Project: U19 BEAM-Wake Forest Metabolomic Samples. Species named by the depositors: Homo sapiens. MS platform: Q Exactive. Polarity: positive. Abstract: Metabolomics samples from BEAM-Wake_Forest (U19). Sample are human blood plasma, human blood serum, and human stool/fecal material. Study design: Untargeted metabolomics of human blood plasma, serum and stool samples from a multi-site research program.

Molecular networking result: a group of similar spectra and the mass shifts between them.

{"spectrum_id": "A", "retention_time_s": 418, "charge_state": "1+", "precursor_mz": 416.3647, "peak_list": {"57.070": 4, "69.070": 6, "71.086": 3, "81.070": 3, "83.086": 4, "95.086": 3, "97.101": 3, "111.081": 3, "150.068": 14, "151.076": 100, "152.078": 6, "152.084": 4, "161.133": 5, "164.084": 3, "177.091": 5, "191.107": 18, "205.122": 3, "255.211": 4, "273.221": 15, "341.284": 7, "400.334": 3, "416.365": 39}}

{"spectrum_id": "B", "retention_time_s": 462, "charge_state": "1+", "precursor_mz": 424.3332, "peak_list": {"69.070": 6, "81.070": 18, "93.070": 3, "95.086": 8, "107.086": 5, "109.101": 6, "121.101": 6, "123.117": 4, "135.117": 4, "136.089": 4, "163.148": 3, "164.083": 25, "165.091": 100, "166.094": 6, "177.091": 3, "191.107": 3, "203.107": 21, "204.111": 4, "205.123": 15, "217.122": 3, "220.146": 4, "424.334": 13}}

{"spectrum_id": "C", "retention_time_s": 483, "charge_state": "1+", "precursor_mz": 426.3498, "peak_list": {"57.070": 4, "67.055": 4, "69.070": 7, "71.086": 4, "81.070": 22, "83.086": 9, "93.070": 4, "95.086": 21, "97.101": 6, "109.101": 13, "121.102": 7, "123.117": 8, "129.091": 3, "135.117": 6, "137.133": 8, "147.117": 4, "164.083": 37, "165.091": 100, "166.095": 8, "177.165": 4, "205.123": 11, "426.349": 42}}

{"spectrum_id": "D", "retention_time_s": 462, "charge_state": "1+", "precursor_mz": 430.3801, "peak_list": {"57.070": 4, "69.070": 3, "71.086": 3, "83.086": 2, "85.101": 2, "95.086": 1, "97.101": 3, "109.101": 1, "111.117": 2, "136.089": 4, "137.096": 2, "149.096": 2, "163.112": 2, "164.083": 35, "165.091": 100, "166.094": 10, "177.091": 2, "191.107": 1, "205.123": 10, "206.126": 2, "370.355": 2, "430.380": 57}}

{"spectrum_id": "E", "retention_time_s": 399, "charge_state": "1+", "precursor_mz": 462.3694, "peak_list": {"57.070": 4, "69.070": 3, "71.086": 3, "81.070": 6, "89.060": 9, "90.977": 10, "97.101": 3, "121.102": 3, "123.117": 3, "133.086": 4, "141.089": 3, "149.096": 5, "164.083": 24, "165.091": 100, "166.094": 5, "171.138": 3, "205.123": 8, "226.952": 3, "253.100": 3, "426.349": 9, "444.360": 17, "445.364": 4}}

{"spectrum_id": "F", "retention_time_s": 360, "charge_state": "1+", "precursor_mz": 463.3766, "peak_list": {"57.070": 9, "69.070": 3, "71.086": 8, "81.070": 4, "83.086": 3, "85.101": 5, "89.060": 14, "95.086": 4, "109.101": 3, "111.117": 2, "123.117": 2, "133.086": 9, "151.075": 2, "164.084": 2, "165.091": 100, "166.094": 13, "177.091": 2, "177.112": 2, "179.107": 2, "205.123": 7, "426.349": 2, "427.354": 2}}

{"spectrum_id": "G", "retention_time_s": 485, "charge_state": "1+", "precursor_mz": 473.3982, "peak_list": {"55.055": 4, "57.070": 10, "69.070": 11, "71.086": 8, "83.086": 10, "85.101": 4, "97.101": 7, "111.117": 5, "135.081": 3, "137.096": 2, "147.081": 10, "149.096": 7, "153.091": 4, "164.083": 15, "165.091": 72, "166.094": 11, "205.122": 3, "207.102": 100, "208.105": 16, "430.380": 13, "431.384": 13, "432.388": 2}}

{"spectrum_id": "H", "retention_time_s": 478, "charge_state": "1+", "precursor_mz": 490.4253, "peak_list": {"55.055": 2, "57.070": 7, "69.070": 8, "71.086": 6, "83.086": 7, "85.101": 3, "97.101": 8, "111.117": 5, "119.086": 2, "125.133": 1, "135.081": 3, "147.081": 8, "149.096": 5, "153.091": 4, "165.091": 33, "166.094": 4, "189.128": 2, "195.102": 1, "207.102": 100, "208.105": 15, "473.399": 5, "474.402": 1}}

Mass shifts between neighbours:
D vs A: delta m/z 14.015, +CH2
F vs D: delta m/z 32.997, +HO2
D vs C: delta m/z 4.030, +H4
G vs D: delta m/z 43.018, +C2H3O
E vs D: delta m/z 31.989, +O2
C vs B: delta m/z 2.017, +H2
H vs G: delta m/z 17.027, +H3N

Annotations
D: Level 3: C29H50O2 | [M]+ | alpha-Tocopherol or isomer | C(CCC1(C)CCc2c(C)c(O)c(C)c(C)c2O1)C(C)CCCC(C)CCCC(C)C The spectrum does not place double bonds or branches.
A: Propagated from D (-CH2): C28H48O2+. Likely change: one CH2 fewer (demethylated form or lower homolog).
F: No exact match. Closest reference: alpha-Tocopherol, Cc1c(C)c2c(c(C)c1O)CCC(C)(CCCC(C)CCCC(C)CCCC(C)C)O2 ([M+H]+ 431.3884), shifted by +31.9898 (+O2). Ion C29H51O4+, neutral C29H50O4. Treat the relationship as a lead only.
C: Propagated from D (-H4): C29H46O2+. Most simply four fewer hydrogens (two more double bonds or rings), position undetermined.
G: C31H52O3, seen as [M+H]+. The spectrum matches alpha-TOCHOPHERYL ACETATE, CC(=O)Oc1c(C)c(C)c2c(c1C)CCC(C)(CCCC(C)CCCC(C)CCCC(C)C)O2 (MSI level 2). Chain isomers are possible.
E: D +O2, so C29H50O4+; structure inferred from the neighbour only. Suggests two more oxygens.
B: Formula only (level 4): ion C29H44O2+; adduct uncertain.
H: alpha-TOCHOPHERYL ACETATE, C31H52O3, [M+NH4]+, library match (level 2). SMILES c12c(C)c(C)c(OC(C)=O)c(C)c1CCC(C)(CCCC(C)CCCC(C)CCCC(C)C)O2 The spectrum does not place double bonds or branches.
